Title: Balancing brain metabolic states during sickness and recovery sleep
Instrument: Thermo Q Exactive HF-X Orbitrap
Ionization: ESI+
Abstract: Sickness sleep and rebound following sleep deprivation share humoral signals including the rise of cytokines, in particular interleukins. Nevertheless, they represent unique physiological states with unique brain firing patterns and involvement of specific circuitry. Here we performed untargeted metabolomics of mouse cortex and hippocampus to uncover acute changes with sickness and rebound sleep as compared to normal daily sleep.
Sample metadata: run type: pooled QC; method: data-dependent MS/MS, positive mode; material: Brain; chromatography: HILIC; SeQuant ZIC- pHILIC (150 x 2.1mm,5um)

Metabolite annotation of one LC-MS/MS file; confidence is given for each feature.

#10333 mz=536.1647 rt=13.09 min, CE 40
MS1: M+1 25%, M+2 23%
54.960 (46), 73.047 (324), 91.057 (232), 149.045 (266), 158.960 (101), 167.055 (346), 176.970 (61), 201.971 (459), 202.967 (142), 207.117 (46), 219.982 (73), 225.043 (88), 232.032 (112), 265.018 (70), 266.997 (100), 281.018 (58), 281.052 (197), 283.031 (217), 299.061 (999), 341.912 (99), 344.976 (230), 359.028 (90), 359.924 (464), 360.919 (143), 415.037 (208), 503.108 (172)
Unknown.

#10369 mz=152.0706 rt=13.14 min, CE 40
59.049 (366, C3H7O+ (loss of C5H3NO)), 73.065 (238), 89.060 (80), 106.065 (113, C7H8N+ (loss of CH2O2)), 107.049 (75, C7H7O+ (loss of CH3NO)), 117.070 (15), 117.091 (36), 124.076 (44, C7H10NO+ (loss of CO)), 134.060 (79, C8H8NO+ (loss of H2O)), 135.044 (44, C8H7O2+ (loss of NH3)), 135.102 (88), 152.071 (999, C8H10NO2+ (precursor))
Ion formula C8H10NO2+; adduct and structure open.
Ranked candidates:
- Norepinephrine, NCC(O)c1ccc(O)c(O)c1 as [M+H-H2O]+ 30%
- Indoline-5,6-diol, Oc1cc2c(cc1O)NCC2 as [M+H]+ 7%
- something else 63%

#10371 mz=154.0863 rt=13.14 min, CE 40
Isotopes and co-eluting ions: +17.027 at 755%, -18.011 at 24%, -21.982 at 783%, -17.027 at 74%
91.055 (194, C7H7+ (loss of CH5NO2)), 106.999 (52), 119.049 (150, C8H7O+ (loss of H2O + NH3)), 137.060 (999, C8H9O2+ (loss of NH3)), 137.107 (65), 154.086 (129, C8H12NO2+ (precursor))
Ion formula C8H12NO2+; adduct and structure open.

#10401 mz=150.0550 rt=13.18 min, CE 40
65.039 (23, C5H5+ (loss of C3H3NO2)), 66.042 (30), 94.065 (58, C6H8N+ (loss of C2O2)), 106.037 (28), 121.028 (30, C7H5O2+ (loss of CH3N)), 122.032 (176), 122.060 (481, C7H8NO+ (loss of CO)), 150.055 (999, C8H8NO2+ (precursor))
Ion formula C8H8NO2+; adduct and structure open.

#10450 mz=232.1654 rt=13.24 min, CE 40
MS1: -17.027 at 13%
69.034 (58, C4H5O+), 84.081 (999, C5H10N+), 86.060 (158, C4H8NO+), 127.112 (67, C8H15O+), 129.102 (316, C6H13N2O+), 130.086 (370, C6H12NO2+), 147.112 (496, C6H15N2O2+ (loss of C4H7NO)), 197.128 (69, C10H17N2O2+ (loss of H2O + NH3)), 198.113 (78), 232.168 (89, C10H22N3O3+ (precursor))
Ion C10H22N3O3+, likely [M+H]+ of C10H21N3O3; structure open. Class: Carboxylic acids and derivatives.
Ranked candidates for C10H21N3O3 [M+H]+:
- 2-amino-6-(4-aminobutanoylamino)hexanoic acid, NCCCC(=O)NCCCCC(N)C(=O)O 24%
- Gamma-Aminobutyryl-lysine, NCCCCC(NC(=O)CCCN)C(=O)O 17%
- something else 59%

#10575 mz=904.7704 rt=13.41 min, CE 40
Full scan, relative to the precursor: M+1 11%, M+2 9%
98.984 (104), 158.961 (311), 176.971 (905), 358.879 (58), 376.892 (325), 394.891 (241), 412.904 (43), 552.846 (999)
Unknown.

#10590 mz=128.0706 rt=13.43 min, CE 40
55.054 (86, C4H7+ (loss of C2H3NO2)), 57.045 (60), 58.065 (222, C3H8N+ (loss of C3H2O2)), 60.044 (794, C2H6NO+ (loss of C4H4O)), 69.070 (725, C5H9+ (loss of CHNO2)), 82.065 (999, C5H8N+ (loss of CH2O2)), 100.076 (227, C5H10NO+ (loss of CO)), 128.071 (599, C6H10NO2+ (precursor))
Ion formula C6H10NO2+; adduct and structure open.

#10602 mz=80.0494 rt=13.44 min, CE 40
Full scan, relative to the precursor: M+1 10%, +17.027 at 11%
53.039 (12, C4H5+ (loss of HCN)), 66.911 (12), 80.049 (999, C5H6N+ (precursor))
Ion formula C5H6N+; adduct and structure open.

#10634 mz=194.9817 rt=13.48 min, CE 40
72.081 (170), 73.084 (179), 89.059 (149), 98.984 (351, H4O4P+ (loss of CH5O3P)), 123.011 (64), 124.014 (51), 133.086 (63), 136.047 (42), 149.024 (55), 158.961 (640, CH5O5P2+ (loss of 2 H2O)), 159.964 (435), 163.039 (41), 163.075 (90), 176.971 (999, CH7O6P2+ (loss of H2O)), 177.975 (968)
Ion formula CH9O7P2+; adduct and structure open. This ion alone may not settle the call.

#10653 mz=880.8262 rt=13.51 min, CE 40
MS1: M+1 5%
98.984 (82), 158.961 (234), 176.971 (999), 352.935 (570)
Unassigned.

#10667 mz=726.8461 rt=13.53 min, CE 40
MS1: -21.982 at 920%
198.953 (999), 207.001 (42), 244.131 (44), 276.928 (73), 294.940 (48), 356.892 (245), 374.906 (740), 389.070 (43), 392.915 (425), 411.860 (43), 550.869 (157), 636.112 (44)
Unassigned.

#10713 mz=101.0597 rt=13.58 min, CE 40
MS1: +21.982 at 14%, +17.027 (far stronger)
55.054 (999, C4H7+ (loss of CH2O2)), 59.049 (445, C3H7O+ (loss of C2H2O)), 59.060 (804), 61.049 (110), 83.049 (461, C5H7O+ (loss of H2O)), 101.060 (487, C5H9O2+ (precursor))
Ion C5H9O2+, likely [M+H]+ of C5H8O2; structure open.
Ranked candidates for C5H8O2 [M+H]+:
- 5-valerolactone, O=C1CCCCO1 14%
- 4-pentenoic acid, C=CCCC(=O)O 8%
- Gamma-Valerolactone, CC1CCC(=O)O1 6%
- Tiglic acid, CC=C(C)C(=O)O 4%
- Acetylacetone, CC(=O)CC(C)=O 3%
- something else 65%

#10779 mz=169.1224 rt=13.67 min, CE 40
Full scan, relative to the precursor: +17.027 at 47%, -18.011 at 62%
57.070 (342, C4H9+), 71.050 (274, C4H7O+ (loss of C6H10O)), 81.070 (721, C6H9+ (loss of C4H8O2)), 93.070 (804, C7H9+ (loss of C3H8O2)), 95.085 (497, C7H11+ (loss of C3H6O2)), 105.070 (306, C8H9+ (loss of C2H8O2)), 107.086 (746, C8H11+ (loss of C2H6O2)), 109.065 (556, C7H9O+ (loss of C3H8O)), 109.101 (852, C8H13+ (loss of C2H4O2)), 111.081 (303, C7H11O+ (loss of C3H6O)), 123.081 (502, C8H11O+ (loss of C2H6O)), 123.117 (999, C9H15+ (loss of CH2O2)), 141.091 (316, C8H13O2+ (loss of C2H4)), 151.075 (405), 151.113 (446, C10H15O+ (loss of H2O)), 159.073 (351), 169.121 (545, C10H17O2+ (precursor))
Ion C10H17O2+, likely [M+H]+ of C10H16O2; structure open.

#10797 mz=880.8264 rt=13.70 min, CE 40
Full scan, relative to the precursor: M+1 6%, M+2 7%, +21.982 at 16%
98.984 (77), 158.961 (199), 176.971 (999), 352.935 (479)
No annotation.

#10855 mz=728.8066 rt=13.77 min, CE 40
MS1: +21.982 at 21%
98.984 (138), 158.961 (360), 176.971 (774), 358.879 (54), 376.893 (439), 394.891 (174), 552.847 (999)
Unknown.

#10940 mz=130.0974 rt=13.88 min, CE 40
57.070 (48, C4H9+ (loss of CH3N3O)), 70.065 (197, C4H8N+ (loss of CH4N2O)), 71.049 (60, C4H7O+ (loss of CH5N3)), 74.096 (48, C4H12N+ (loss of CN2O)), 84.044 (999, C4H6NO+ (loss of CH6N2)), 84.081 (51), 112.087 (43, C5H10N3+ (loss of H2O)), 130.098 (83, C5H12N3O+ (precursor))
Ion formula C5H12N3O+; adduct and structure open.
Ranked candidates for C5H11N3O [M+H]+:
- 4-guanidinobutanal, N=C(N)NCCCC=O 24%
- 2-hydroxypyrrolidine-1-carboximidamide, N=C(N)N1CCCC1O 4%
- something else 72%

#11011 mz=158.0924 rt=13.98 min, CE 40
57.070 (155, C4H9+), 58.065 (101, C3H8N+), 67.080 (28), 70.029 (45, C3H4NO+ (loss of C3H8N2O)), 70.065 (303, C4H8N+ (loss of C2H4N2O2)), 70.976 (28), 72.080 (28, C4H10N+ (loss of C2H2N2O2)), 75.935 (71), 88.039 (126, C3H6NO2+ (loss of C3H6N2)), 95.085 (32), 98.096 (34), 102.091 (504, C5H12NO+ (loss of CN2O)), 112.076 (145), 112.087 (259, C5H10N3+ (loss of CH2O2)), 116.070 (112, C5H10NO2+ (loss of CH2N2)), 116.962 (105), 134.972 (73), 140.070 (41), 158.093 (999, C6H12N3O2+ (precursor))
Ion formula C6H12N3O2+; adduct and structure open.

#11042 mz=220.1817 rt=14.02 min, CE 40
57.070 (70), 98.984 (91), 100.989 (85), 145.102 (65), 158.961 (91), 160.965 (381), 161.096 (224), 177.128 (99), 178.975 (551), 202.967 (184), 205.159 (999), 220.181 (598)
Unknown.
